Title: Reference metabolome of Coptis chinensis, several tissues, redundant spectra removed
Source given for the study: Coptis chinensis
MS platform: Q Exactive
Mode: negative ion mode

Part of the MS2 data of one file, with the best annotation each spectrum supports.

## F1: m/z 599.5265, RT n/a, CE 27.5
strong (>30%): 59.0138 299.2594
The ion is C36H71O6-. Confidence 0.93.
Annotated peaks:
59.0138 C2H3O2-
299.2594 C18H35O3-

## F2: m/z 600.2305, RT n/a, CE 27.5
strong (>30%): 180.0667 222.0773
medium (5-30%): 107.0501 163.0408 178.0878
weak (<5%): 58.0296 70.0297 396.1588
Precursor ion composition C27H38NO14-; no structure assigned.
Annotated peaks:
58.0296 C2H4NO-
107.0501 C7H7O-
163.0408 C9H7O3-
178.0878 C10H12NO2-
180.0667 C9H10NO3-
222.0773 C11H12NO4-

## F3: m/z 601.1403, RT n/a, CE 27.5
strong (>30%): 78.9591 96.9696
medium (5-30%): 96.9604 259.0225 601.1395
No annotation.

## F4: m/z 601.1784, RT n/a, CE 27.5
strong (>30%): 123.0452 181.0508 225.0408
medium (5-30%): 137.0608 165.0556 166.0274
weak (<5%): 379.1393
The ion is C26H33O16-. Confidence 0.91.
Annotated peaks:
123.0452 C7H7O2-
137.0608 C8H9O2-
165.0556 C9H9O3-
181.0508 C9H9O4-
225.0408 C10H9O6-
379.1393 C19H23O8-

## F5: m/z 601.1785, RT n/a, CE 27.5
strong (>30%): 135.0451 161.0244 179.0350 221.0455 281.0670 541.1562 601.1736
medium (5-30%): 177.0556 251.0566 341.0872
The ion is C26H33O16-. Confidence 0.96.
Annotated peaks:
135.0451 C8H7O2-
161.0244 C9H5O3-
177.0556 C10H9O3-
179.0350 C9H7O4-
221.0455 C11H9O5-
251.0566 C12H11O6-
281.0670 C13H13O7-
341.0872 C15H17O9-
541.1562 C24H29O14-
601.1736 C26H33O16- (precursor)

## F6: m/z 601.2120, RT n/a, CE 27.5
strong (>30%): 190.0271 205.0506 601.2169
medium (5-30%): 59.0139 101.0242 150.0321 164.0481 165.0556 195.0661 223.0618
The ion is C27H37O15-. Confidence 0.94.
Annotated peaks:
59.0139 C2H3O2-
101.0242 C4H5O3-
150.0321 C8H6O3-•
164.0481 C9H8O3-•
165.0556 C9H9O3-
190.0271 C10H6O4-•
195.0661 C10H11O4-
205.0506 C11H9O4-
223.0618 C11H11O5-
601.2169 C27H37O15- (precursor)

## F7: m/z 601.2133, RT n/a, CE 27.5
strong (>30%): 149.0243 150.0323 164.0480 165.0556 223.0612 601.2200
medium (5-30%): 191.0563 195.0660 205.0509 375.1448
Formula C27H38O15 ([M-H]-), rings plus double bonds: 9. No structure assigned.
Annotated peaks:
149.0243 C8H5O3-
150.0323 C8H6O3-•
164.0480 C9H8O3-•
165.0556 C9H9O3-
191.0563 C7H11O6-
195.0660 C10H11O4-
205.0509 C11H9O4-
223.0612 C11H11O5-
375.1448 C20H23O7-
601.2200 C27H37O15- (precursor)

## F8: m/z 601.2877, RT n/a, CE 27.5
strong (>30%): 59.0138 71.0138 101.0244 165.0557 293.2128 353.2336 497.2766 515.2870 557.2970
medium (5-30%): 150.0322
C29H45O13-; most likely C29H46O13 as [M-H]-. No structure assigned. Confidence 0.91.
Annotated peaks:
59.0138 C2H3O2-
71.0138 C3H3O2-
101.0244 C4H5O3-
150.0322 C8H6O3-•
165.0557 C9H9O3-
293.2128 C18H29O3-
353.2336 C20H33O5-
497.2766 C26H41O9-
515.2870 C26H43O10-
557.2970 C28H45O11-

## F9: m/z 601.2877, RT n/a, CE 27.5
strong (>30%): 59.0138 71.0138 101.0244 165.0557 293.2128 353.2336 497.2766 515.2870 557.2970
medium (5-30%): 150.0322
C29H45O13-; most likely C29H46O13 as [M-H]-. No structure assigned. Confidence 0.91.
Annotated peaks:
59.0138 C2H3O2-
71.0138 C3H3O2-
101.0244 C4H5O3-
150.0322 C8H6O3-•
165.0557 C9H9O3-
293.2128 C18H29O3-
353.2336 C20H33O5-
497.2766 C26H41O9-
515.2870 C26H43O10-
557.2970 C28H45O11-

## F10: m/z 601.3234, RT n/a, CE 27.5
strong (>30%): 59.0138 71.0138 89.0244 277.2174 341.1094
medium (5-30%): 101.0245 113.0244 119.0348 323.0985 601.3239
The ion is C30H49O12-. Confidence 0.98.
Annotated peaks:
59.0138 C2H3O2-
71.0138 C3H3O2-
89.0244 C3H5O3-
101.0245 C4H5O3-
113.0244 C5H5O3-
119.0348 C4H7O4-
277.2174 C18H29O2-
323.0985 C12H19O10-
341.1094 C12H21O11-
601.3239 C30H49O12- (precursor)

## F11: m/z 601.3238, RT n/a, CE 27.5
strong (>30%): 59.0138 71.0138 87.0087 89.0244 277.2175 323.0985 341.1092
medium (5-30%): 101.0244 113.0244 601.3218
The ion is C30H49O12-. Confidence 0.98.
Annotated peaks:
59.0138 C2H3O2-
71.0138 C3H3O2-
87.0087 C3H3O3-
89.0244 C3H5O3-
101.0244 C4H5O3-
113.0244 C5H5O3-
277.2175 C18H29O2-
323.0985 C12H19O10-
341.1092 C12H21O11-
601.3218 C30H49O12- (precursor)

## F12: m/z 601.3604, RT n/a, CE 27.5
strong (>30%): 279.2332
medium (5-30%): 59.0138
No annotation.

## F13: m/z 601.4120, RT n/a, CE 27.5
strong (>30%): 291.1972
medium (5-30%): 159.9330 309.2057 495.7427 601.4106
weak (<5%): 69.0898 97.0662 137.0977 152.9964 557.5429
Not annotated.

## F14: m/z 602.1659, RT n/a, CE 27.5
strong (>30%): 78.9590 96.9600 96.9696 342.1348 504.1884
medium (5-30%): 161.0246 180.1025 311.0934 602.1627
Unassigned.

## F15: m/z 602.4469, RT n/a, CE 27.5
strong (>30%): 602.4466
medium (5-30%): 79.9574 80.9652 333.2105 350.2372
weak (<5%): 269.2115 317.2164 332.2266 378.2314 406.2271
C33H64NO6S-; most likely C33H65NO6S as [M-H]-. No structure assigned. Likely class: Fatty Acyls. Confidence 0.99.
Annotated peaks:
80.9652 HO3S-
269.2115 C16H29O3-
317.2164 C17H33O3S-
332.2266 C17H34NO3S-
333.2105 C17H33O4S-
350.2372 C17H36NO4S-
378.2314 C18H36NO5S-
406.2271 C19H36NO6S-
602.4466 C33H64NO6S- (precursor)
Possible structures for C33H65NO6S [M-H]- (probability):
CCCCCCCCC=CCCCCC(O)C(=O)NC(CS(=O)(=O)O)C(O)CCCCCCCCCCCCCC: 0.30
none of these: 0.70

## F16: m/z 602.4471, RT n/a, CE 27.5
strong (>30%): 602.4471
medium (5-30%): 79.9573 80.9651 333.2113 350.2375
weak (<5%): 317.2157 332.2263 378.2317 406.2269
C33H64NO6S-; most likely C33H65NO6S as [M-H]-. No structure assigned. Confidence 0.99.
Annotated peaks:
80.9651 HO3S-
317.2157 C17H33O3S-
332.2263 C17H34NO3S-
333.2113 C17H33O4S-
350.2375 C17H36NO4S-
378.2317 C18H36NO5S-
406.2269 C19H36NO6S-
602.4471 C33H64NO6S- (precursor)
Possible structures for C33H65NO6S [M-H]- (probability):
CCCCCCCCC=CCCCCC(O)C(=O)NC(CS(=O)(=O)O)C(O)CCCCCCCCCCCCCC: 0.30
none of these: 0.70

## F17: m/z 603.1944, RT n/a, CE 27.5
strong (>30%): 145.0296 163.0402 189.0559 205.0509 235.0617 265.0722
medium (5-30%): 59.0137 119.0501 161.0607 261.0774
C26H35O16-; most likely C26H36O16 as [M-H]-. No structure assigned. Confidence 0.96.
Annotated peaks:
59.0137 C2H3O2-
119.0501 C8H7O-
145.0296 C9H5O2-
161.0607 C10H9O2-
163.0402 C9H7O3-
189.0559 C11H9O3-
205.0509 C11H9O4-
235.0617 C12H11O5-
261.0774 C14H13O5-
265.0722 C13H13O6-

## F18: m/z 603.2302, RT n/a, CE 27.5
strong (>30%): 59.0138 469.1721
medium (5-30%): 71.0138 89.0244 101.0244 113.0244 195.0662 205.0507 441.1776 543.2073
The ion is C27H39O15-. Confidence 0.97.
Annotated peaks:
59.0138 C2H3O2-
71.0138 C3H3O2-
89.0244 C3H5O3-
101.0244 C4H5O3-
113.0244 C5H5O3-
195.0662 C10H11O4-
205.0507 C11H9O4-
441.1776 C21H29O10-
469.1721 C22H29O11-
543.2073 C25H35O13-

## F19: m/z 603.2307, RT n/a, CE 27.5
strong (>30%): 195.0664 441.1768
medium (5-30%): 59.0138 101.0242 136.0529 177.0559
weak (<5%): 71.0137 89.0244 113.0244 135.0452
C27H39O15-; most likely C27H40O15 as [M-H]-. No structure assigned. Confidence 0.97.
Annotated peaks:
59.0138 C2H3O2-
71.0137 C3H3O2-
89.0244 C3H5O3-
101.0242 C4H5O3-
177.0559 C10H9O3-
195.0664 C10H11O4-
441.1768 C21H29O10-

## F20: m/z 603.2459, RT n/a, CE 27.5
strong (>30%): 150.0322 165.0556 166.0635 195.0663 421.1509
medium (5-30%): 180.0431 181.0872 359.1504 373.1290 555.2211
C31H39O12-; most likely C31H40O12 as [M-H]-. No structure assigned. Likely class: Dibenzylbutane lignans. Confidence 0.97.
Annotated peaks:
150.0322 C8H6O3-•
165.0556 C9H9O3-
166.0635 C9H10O3-•
180.0431 C9H8O4-•
181.0872 C10H13O3-
195.0663 C10H11O4-
359.1504 C20H23O6-
373.1290 C20H21O7-
421.1509 C21H25O9-
Possible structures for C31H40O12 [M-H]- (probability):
COc1cc(C(O)C(CO)Oc2ccc(C(O)C(CO)Oc3c(OC)cc(CCCO)cc3OC)cc2OC)ccc1O: 0.18
COc1cc(C(O)C(CO)Oc2c(OC)cc(C(O)C(CO)Oc3ccc(CCCO)cc3OC)cc2OC)ccc1O (in silico): 0.11
none of these: 0.71

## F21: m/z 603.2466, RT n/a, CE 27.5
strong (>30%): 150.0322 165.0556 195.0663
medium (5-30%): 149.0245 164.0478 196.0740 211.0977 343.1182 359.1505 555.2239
C31H39O12-; most likely C31H40O12 as [M-H]-. No structure assigned. Confidence 0.94.
Annotated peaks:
149.0245 C8H5O3-
150.0322 C8H6O3-•
164.0478 C9H8O3-•
165.0556 C9H9O3-
195.0663 C10H11O4-
196.0740 C10H12O4-•
211.0977 C11H15O4-
343.1182 C19H19O6-
359.1505 C20H23O6-
555.2239 C30H35O10-
Possible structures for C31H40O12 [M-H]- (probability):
COc1cc(C(O)C(CO)Oc2ccc(C(O)C(CO)Oc3c(OC)cc(CCCO)cc3OC)cc2OC)ccc1O: 0.18
COc1cc(C(O)C(CO)Oc2c(OC)cc(C(O)C(CO)Oc3ccc(CCCO)cc3OC)cc2OC)ccc1O (in silico): 0.11
none of these: 0.71

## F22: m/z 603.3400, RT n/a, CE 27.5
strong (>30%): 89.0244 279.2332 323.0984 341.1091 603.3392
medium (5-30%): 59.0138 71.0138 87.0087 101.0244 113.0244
The ion is C30H51O12-. Confidence 1.00.
Annotated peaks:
59.0138 C2H3O2-
71.0138 C3H3O2-
87.0087 C3H3O3-
89.0244 C3H5O3-
101.0244 C4H5O3-
113.0244 C5H5O3-
279.2332 C18H31O2-
323.0984 C12H19O10-
341.1091 C12H21O11-
603.3392 C30H51O12- (precursor)

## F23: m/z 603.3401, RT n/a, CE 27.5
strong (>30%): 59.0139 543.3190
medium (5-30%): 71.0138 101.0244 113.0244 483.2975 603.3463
The ion is C30H51O12-. Confidence 0.97.
Annotated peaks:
59.0139 C2H3O2-
71.0138 C3H3O2-
101.0244 C4H5O3-
113.0244 C5H5O3-
483.2975 C26H43O8-
543.3190 C28H47O10-
603.3463 C30H51O12- (precursor)

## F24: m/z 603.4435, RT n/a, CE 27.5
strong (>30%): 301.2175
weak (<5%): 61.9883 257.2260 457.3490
The ion is C40H59O4-. Confidence 0.99.
Annotated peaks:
301.2175 C20H29O2-

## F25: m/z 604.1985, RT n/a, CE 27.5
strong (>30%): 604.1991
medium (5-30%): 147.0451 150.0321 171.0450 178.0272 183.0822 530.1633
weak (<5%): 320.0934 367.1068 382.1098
No confident match or formula.

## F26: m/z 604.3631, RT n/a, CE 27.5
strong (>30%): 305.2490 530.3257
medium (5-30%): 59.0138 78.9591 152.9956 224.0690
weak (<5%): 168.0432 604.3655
[M+CH3COO]- of LPC 20:3, C28H52NO7P. Confidence 0.96.
Annotated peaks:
59.0138 C2H3O2-
78.9591 O3P-
152.9956 C3H6O5P-
224.0690 C7H15NO5P-
305.2490 C20H33O2-
530.3257 C27H49NO7P-
604.3655 C30H55NO9P- (precursor)

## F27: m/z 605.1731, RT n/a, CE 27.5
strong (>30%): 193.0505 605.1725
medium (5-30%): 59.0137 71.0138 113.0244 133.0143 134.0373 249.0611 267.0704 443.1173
C25H33O17-; most likely C25H34O17 as [M-H]-. No structure assigned. Confidence 0.98.
Annotated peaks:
59.0137 C2H3O2-
71.0138 C3H3O2-
113.0244 C5H5O3-
133.0143 C4H5O5-
134.0373 C8H6O2-•
193.0505 C10H9O4-
249.0611 C9H13O8-
605.1725 C25H33O17- (precursor)

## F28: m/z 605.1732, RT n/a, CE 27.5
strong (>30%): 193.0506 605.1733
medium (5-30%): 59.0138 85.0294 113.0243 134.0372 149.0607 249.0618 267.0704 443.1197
C25H33O17-; most likely C25H34O17 as [M-H]-. No structure assigned. Confidence 0.99.
Annotated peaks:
59.0138 C2H3O2-
85.0294 C4H5O2-
113.0243 C5H5O3-
134.0372 C8H6O2-•
149.0607 C9H9O2-
193.0506 C10H9O4-
249.0618 C9H13O8-
443.1197 C19H23O12-
605.1733 C25H33O17- (precursor)

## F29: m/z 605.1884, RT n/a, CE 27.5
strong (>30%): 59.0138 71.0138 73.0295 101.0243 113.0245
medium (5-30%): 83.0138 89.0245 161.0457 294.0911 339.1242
C29H33O14-; most likely C29H34O14 as [M-H]-. No structure assigned. Confidence 0.92.
Annotated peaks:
59.0138 C2H3O2-
71.0138 C3H3O2-
73.0295 C3H5O2-
83.0138 C4H3O2-
89.0245 C3H5O3-
101.0243 C4H5O3-
113.0245 C5H5O3-
161.0457 C6H9O5-
294.0911 C18H14O4-•
339.1242 C20H19O5-

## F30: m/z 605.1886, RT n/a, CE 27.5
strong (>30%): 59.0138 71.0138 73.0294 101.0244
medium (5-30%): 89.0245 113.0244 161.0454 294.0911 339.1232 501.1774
C29H33O14-; most likely C29H34O14 as [M-H]-. No structure assigned. Confidence 0.91.
Annotated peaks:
59.0138 C2H3O2-
71.0138 C3H3O2-
73.0294 C3H5O2-
89.0245 C3H5O3-
101.0244 C4H5O3-
113.0244 C5H5O3-
161.0454 C6H9O5-
294.0911 C18H14O4-•
339.1232 C20H19O5-
501.1774 C26H29O10-

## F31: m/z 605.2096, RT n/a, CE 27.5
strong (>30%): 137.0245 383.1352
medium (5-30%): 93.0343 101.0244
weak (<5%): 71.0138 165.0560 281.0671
The ion is C26H37O16-. Confidence 0.97.
Annotated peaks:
93.0343 C6H5O-
101.0244 C4H5O3-
137.0245 C7H5O3-
165.0560 C9H9O3-
281.0671 C13H13O7-
383.1352 C18H23O9-

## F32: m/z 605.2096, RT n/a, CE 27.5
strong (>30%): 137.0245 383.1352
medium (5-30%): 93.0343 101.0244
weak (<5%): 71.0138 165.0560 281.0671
The ion is C26H37O16-. Confidence 0.97.
Annotated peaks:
93.0343 C6H5O-
101.0244 C4H5O3-
137.0245 C7H5O3-
165.0560 C9H9O3-
281.0671 C13H13O7-
383.1352 C18H23O9-

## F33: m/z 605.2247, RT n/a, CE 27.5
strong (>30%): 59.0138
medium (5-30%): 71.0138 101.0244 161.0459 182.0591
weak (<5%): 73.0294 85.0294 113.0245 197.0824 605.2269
Ion formula probably C30H37O13-. Confidence 0.59.
Annotated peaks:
59.0138 C2H3O2-
71.0138 C3H3O2-
73.0294 C3H5O2-
85.0294 C4H5O2-
101.0244 C4H5O3-
113.0245 C5H5O3-
161.0459 C6H9O5-
197.0824 C10H13O4-
605.2269 C30H37O13- (precursor)

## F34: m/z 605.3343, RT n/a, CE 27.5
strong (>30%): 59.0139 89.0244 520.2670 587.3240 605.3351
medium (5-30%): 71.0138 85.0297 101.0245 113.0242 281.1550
C33H49O10-; most likely C33H50O10 as [M-H]-. No structure assigned. Confidence 0.74.
Annotated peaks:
59.0139 C2H3O2-
71.0138 C3H3O2-
85.0297 C4H5O2-
89.0244 C3H5O3-
101.0245 C4H5O3-
113.0242 C5H5O3-
281.1550 C19H21O2-
520.2670 C28H40O9-•
587.3240 C33H47O9-
605.3351 C33H49O10- (precursor)

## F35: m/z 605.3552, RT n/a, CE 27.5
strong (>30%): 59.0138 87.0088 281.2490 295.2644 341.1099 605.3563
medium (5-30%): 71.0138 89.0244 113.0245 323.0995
The ion is C30H53O12-. Confidence 0.99.
Annotated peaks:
59.0138 C2H3O2-
71.0138 C3H3O2-
87.0088 C3H3O3-
89.0244 C3H5O3-
113.0245 C5H5O3-
281.2490 C18H33O2-
295.2644 C19H35O2-
323.0995 C12H19O10-
341.1099 C12H21O11-
605.3563 C30H53O12- (precursor)

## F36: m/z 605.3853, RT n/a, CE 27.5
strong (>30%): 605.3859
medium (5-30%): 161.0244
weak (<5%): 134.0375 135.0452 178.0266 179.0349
C38H53O6-; most likely C38H54O6 as [M-H]-. No structure assigned. Likely class: Steroids and steroid derivatives. Confidence 0.91.
Annotated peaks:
135.0452 C8H7O2-
161.0244 C9H5O3-
179.0349 C9H7O4-
605.3859 C38H53O6- (precursor)

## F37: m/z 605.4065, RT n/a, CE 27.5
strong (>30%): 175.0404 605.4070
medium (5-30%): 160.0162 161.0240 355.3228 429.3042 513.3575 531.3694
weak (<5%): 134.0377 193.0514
The ion is C35H57O8-. Confidence 1.00.
Annotated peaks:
161.0240 C9H5O3-
175.0404 C10H7O3-
193.0514 C10H9O4-
355.3228 C22H43O3-
513.3575 C32H49O5-
531.3694 C32H51O6-
605.4070 C35H57O8- (precursor)

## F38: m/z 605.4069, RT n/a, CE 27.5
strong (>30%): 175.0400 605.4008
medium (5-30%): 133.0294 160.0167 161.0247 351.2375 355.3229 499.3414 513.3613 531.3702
Unassigned.
